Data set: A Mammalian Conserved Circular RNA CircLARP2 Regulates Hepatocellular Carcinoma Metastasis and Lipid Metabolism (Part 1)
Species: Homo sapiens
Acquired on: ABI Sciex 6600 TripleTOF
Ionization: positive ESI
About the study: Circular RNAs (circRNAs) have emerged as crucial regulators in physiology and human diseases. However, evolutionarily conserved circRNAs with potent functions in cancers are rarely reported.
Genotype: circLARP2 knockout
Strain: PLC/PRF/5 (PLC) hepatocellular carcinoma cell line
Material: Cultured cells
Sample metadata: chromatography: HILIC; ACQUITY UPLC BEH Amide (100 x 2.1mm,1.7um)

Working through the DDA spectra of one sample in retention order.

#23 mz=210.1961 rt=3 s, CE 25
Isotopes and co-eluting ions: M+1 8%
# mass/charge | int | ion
80.9483 | 4 | 
100.1122 | 12 | C6H14N+
106.0863 | 10 | 
111.0919 | 5 | C6H11N2+
139.1227 | 100 | C8H15N2+
167.1538 | 9 | C10H19N2+
210.1982 | 33 | C12H24N3+ precursor
Result: The ion is C12H24N3+. (p = 0.98)

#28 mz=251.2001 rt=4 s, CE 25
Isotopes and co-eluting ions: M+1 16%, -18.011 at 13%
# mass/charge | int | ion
93.0702 | 8 | C7H9+
95.0858 | 10 | C7H11+
107.0857 | 8 | C8H11+
119.0855 | 8 | C9H11+
121.1012 | 11 | C9H13+
133.1014 | 8 | C10H13+
135.0803 | 10 | C9H11O+
215.1790 | 22 | C16H23+
233.1895 | 22 | C16H25O+
251.2001 | 100 | C16H27O2+ precursor
Result: The ion is C16H27O2+. (p = 1.00)

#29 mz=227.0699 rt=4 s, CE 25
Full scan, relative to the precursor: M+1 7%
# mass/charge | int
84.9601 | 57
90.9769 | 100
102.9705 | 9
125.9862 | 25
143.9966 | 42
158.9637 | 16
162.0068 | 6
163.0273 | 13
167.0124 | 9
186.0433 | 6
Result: Unassigned.

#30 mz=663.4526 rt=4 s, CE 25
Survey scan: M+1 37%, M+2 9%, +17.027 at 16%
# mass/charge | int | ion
439.2030 | 19 | C26H32O4P+
495.2648 | 100 | C30H40O4P+
551.3271 | 75 | C34H48O4P+
607.3907 | 46 | C38H56O4P+
663.4517 | 13 | C42H64O4P+ precursor
Result: Putatively Tris(2,4-di-tert-butylphenyl)phosphate (C42H63O4P, [M+H]+): O(c1ccc(C(C)(C)C)cc1C(C)(C)C)P(=O)(Oc1ccc(C(C)(C)C)cc1C(C)(C)C)Oc1ccc(C(C)(C)C)cc1C(C)(C)C. (Organic acids and derivatives / Organic phosphoric acids and derivatives)

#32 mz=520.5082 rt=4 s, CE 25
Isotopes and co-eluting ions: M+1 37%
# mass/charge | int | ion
89.0600 | 10 | 
90.9770 | 10 | 
121.1015 | 9 | C9H13+
133.0855 | 11 | 
264.2681 | 74 | C18H34N+
280.2630 | 41 | C18H34NO+
282.2785 | 14 | C18H36NO+
299.0618 | 8 | 
502.4973 | 100 | C34H64NO+
520.5084 | 83 | C34H66NO2+ precursor
Result: Cer 18:1;O2/16:0, C34H67NO3, [M+H-H2O]+; ceramide by its class-specific fragments.

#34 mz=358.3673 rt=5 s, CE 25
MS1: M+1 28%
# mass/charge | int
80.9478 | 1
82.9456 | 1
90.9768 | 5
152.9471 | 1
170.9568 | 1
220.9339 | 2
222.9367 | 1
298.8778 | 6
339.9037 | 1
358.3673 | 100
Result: Unassigned.

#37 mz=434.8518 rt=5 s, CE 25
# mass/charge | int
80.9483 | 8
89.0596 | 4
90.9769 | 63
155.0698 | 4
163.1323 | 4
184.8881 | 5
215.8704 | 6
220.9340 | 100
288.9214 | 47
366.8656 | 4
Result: No annotation.

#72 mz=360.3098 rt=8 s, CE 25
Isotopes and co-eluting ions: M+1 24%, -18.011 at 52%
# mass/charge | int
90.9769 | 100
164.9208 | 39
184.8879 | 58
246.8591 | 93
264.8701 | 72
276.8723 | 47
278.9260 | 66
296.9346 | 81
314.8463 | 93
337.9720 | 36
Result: Unknown.

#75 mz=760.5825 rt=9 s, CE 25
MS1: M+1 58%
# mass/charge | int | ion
184.0730 | 100 | C5H15NO4P+
299.0614 | 4 | 
760.5765 | 5 | C42H83NO8P+ precursor
Result: [M+H]+ of PC 34:1, C42H82NO8P (rule-based lipid annotation).

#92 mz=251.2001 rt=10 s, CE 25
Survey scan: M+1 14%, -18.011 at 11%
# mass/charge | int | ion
81.0703 | 9 | C6H9+
95.0858 | 10 | C7H11+
107.0856 | 8 | C8H11+
119.0855 | 9 | C9H11+
121.1013 | 12 | C9H13+
133.1012 | 9 | C10H13+
135.0803 | 11 | C9H11O+
215.1790 | 22 | C16H23+
233.1894 | 25 | C16H25O+
251.2000 | 100 | C16H27O2+ precursor
Result: The ion is C16H27O2+. (p = 1.00)

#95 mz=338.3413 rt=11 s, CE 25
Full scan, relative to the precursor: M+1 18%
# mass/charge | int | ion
83.0858 | 18 | C6H11+
95.0855 | 10 | C7H11+
97.1014 | 18 | C7H13+
109.1011 | 10 | C8H13+
111.1169 | 13 | C8H15+
114.0912 | 9 | C6H12NO+
135.1165 | 11 | C10H15+
303.3041 | 24 | C22H39+
321.3145 | 31 | C22H41O+
338.3412 | 100 | C22H44NO+ precursor
Result: C22H44NO+; most likely C22H43NO as [M+H]+. No structure assigned. Likely class: Fatty Acyls. (p = 0.96)

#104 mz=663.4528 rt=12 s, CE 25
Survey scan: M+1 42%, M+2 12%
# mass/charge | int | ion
90.9769 | 3 | 
439.2025 | 20 | C26H32O4P+
495.2649 | 100 | C30H40O4P+
551.3278 | 76 | C34H48O4P+
607.3902 | 45 | C38H56O4P+
663.4524 | 14 | C42H64O4P+ precursor
Result: Putatively Tris(2,4-di-tert-butylphenyl)phosphate (C42H63O4P, [M+H]+): c1(OP(=O)(Oc2ccc(C(C)(C)C)cc2C(C)(C)C)Oc2ccc(C(C)(C)C)cc2C(C)(C)C)ccc(C(C)(C)C)cc1C(C)(C)C. (Organic acids and derivatives > Organic phosphoric acids and derivatives)
